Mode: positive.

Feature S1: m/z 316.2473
Vs (> 70 %): [175.096 [C8H15O4+]]
S (30–70 %): [83.086 [C6H11+]	111.081 [C7H11O+]	125.096	129.091 [C7H13O2+]]
M (10–30 %): [93.070 [C7H9+]	97.102 [C7H13+]	157.086 [C8H13O3+]	189.112 [C9H17O4+]	226.180 [C13H24NO2+]]
Best ion formula, uncertain: C17H34NO4+. Estimated probability 0.59. Elutes at 251 s.

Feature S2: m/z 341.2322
Vs (> 70 %): [97.102 [C7H13+]	125.096	189.112 [C9H17O4+]]
S (30–70 %): [81.070 [C6H9+]	83.086 [C6H11+]	95.086 [C7H11+]	107.086 [C8H11+]	109.101 [C8H13+]	111.081 [C7H11O+]	175.097 [C8H15O4+]]
Ion formula C19H33O5+; adduct and structure open. This ion alone may not settle the call. Estimated probability 0.96. Elutes at 297 s.

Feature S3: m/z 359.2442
Vs (> 70 %): [189.112 [C9H17O4+]]
S (30–70 %): [83.086 [C6H11+]	97.102 [C7H13+]	125.096	175.096 [C8H15O4+]]
M (10–30 %): [107.086 [C8H11+]	111.081 [C7H11O+]	143.070 [C7H11O3+]	153.091 [C9H13O2+]	153.127 [C10H17O+]]
C19H35O6+; most likely C19H34O6 as [M+H]+. No structure assigned. Estimated probability 0.96. Elutes at 297 s.

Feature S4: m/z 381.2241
Vs (> 70 %): [381.224 [C19H34NaO6+ precursor]]
S (30–70 %): [213.037 [C7H10NaO6+]]
M (10–30 %): [81.070 [C6H9+]	95.086 [C7H11+]	109.101 [C8H13+]	335.146]
W (≤ 10 %): [93.070 [C7H9+]	99.045 [C5H7O2+]	107.086 [C8H11+]	125.096]
C19H34NaO6+; most likely C19H34O6 as [M+Na]+. No structure assigned. This ion alone may not settle the call. Estimated probability 0.91. Elutes at 298 s.

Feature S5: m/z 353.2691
Vs (> 70 %): [81.070 [C6H9+]	83.086 [C6H11+]	95.086 [C7H11+]	175.096 [C8H15O4+]	261.221 [C18H29O+]]
S (30–70 %): [93.070 [C7H9+]	107.086 [C8H11+]	111.081 [C7H11O+]	121.101 [C9H13+]	135.117 [C10H15+]]
C21H37O4+; most likely C21H36O4 as [M+H]+. No structure assigned. Likely class: Fatty Acyls. Estimated probability 0.93. Elutes at 305 s.

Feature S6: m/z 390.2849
Vs (> 70 %): [101.060 [C5H9O2+]	111.044 [C6H7O2+]	129.055 [C6H9O3+]	149.023 [C8H5O3+]	227.200 [C14H27O2+]]
S (30–70 %): [147.065 [C6H11O4+]	191.179 [C14H23+]	209.190 [C14H25O+]]
M (10–30 %): [83.050 [C5H7O+]	355.248 [C20H35O5+]]
C20H40NO6+; most likely C20H36O6 as [M+NH4]+. No structure assigned. Likely class: Fatty Acyls. Estimated probability 0.99. Elutes at 310 s.

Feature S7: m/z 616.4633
Vs (> 70 %): [89.060 [C4H9O2+]]
S (30–70 %): [133.086 [C6H13O3+]]
M (10–30 %): [85.102 [C6H13+]	177.112 [C8H17O4+]	201.112 [C10H17O4+]]
W (≤ 10 %): [87.045 [C4H7O2+]	111.044 [C6H7O2+]	117.091 [C6H13O2+]	129.055 [C6H9O3+]	229.216 [C14H29O2+]]
C30H66NO11+; most likely C30H62O11 as [M+NH4]+. No structure assigned. Estimated probability 0.88. Elutes at 313 s.
Candidates for C30H62O11 [M+NH4]+, with the chance of each: CCCCCCCCCCOCCOCCOCCOCCOCCOCCOCCOCCOCCOCCO: 38% | not listed: 62%

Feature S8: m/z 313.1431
Vs (> 70 %): [91.055 [C7H7+]]
S (30–70 %): [149.023 [C8H5O3+]	149.060 [C9H9O2+]]
W (≤ 10 %): [81.070	86.097	92.058	95.086 [C7H11+]	105.034 [C7H5O+]	150.027]
[M+H]+ of C19H20O4: Benzyl butyl phthalate, CCCCOC(=O)c1ccccc1C(=O)OCc1ccccc1, or an isomer much like it. Likely class: Benzene and substituted derivatives. Estimated probability 0.91. Elutes at 324 s.
Candidates for C19H20O4 [M+H]+, with the chance of each: Benzyl butyl phthalate, CCCCOC(=O)c1ccccc1C(=O)OCc1ccccc1: 91% | not listed: 9%

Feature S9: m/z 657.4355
Vs (> 70 %): [89.060	133.086]
M (10–30 %): [81.070 [C6H9+]	85.102 [C6H13+]	87.045 [C4H7O2+]	95.086 [C7H11+]	107.086 [C8H11+]	109.101 [C8H13+]	177.112	451.320 [C30H43O3+]]
Best formula C39H60O8 as [M+H]+; not identified further. Elutes at 328 s.

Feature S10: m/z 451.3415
Vs (> 70 %): [415.320 [C27H43O3+]]
S (30–70 %): [89.060	103.039 [C4H7O3+]	397.310 [C27H41O2+]	416.323]
M (10–30 %): [85.102 [C6H13+]	87.044 [C4H7O2+]	95.086 [C7H11+]	103.076 [C5H11O2+]	133.086]
Ion formula C27H47O5+; adduct and structure open. Estimated probability 0.93. Elutes at 339 s.

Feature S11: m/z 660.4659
Vs (> 70 %): [227.127 [C12H19O4+]]
S (30–70 %): [83.086 [C6H11+]	97.102 [C7H13+]	125.096	189.112 [C9H17O4+]	213.112 [C11H17O4+]	397.221	455.335 [C26H47O6+]	625.430 [C35H61O9+]]
M (10–30 %): [175.096 [C8H15O4+]]
C35H66NO10+; most likely C35H62O10 as [M+NH4]+. No structure assigned. Estimated probability 0.93. Elutes at 350 s.

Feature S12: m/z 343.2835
Vs (> 70 %): [101.060 [C5H9O2+]	111.044 [C6H7O2+]	129.055 [C6H9O3+]]
S (30–70 %): [147.065 [C6H11O4+]]
M (10–30 %): [83.050 [C5H7O+]	105.034 [C7H5O+]	163.075]
W (≤ 10 %): [85.102 [C6H13+]	112.048	130.058]
C20H39O4+; most likely C20H38O4 as [M+H]+. No structure assigned. Likely class: Fatty Acyls. Estimated probability 0.99. Elutes at 350 s.
Candidates for C20H38O4 [M+H]+, with the chance of each: 6-oxo-6-tetradecoxyhexanoic acid, CCCCCCCCCCCCCCOC(=O)CCCCC(=O)O: 45% | 6-(12-methyltridecoxy)-6-oxohexanoic acid, CC(C)CCCCCCCCCCCOC(=O)CCCCC(=O)O: 5% | not listed: 50%

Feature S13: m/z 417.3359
Vs (> 70 %): [353.320	399.325 [C27H43O2+]]
S (30–70 %): [81.070 [C6H9+]	95.086 [C7H11+]	109.101 [C8H13+]	145.101 [C11H13+]	159.117 [C12H15+]	371.330	381.315 [C27H41O+]	400.328]
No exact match. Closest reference: 15-ketocholestane, CC(C)CCCC(C)C1CC(=O)C2C3CCC4CC(O)CCC4(C)C3CCC12C ([M+H]+ 403.3571), shifted by +13.9793 (+O -H2). Likely C27H44O3, observed as [M+H]+. The formula is firmer than the structure. Elutes at 355 s.

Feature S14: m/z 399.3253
Vs (> 70 %): [353.320 [C26H41+]	399.325 [C27H43O2+ precursor]]
S (30–70 %): [81.070 [C6H9+]	95.086 [C7H11+]	109.101 [C8H13+]	145.101 [C11H13+]	147.117 [C11H15+]	159.117 [C12H15+]	354.323	381.314 [C27H41O+]]
Ion formula C27H43O2+; adduct and structure open. Estimated probability 1.00. Co-elutes with S13, which gives this ion as a fragment: possibly formed in the source. Elutes at 358 s.

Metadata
Listed for the study as a whole: Homo sapiens, environmental samples
Mass spectrometer: Orbitrap (Q-Exactive)
Study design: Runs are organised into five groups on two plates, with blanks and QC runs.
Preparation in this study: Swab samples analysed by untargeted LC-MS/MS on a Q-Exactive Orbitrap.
Material: swab
Repository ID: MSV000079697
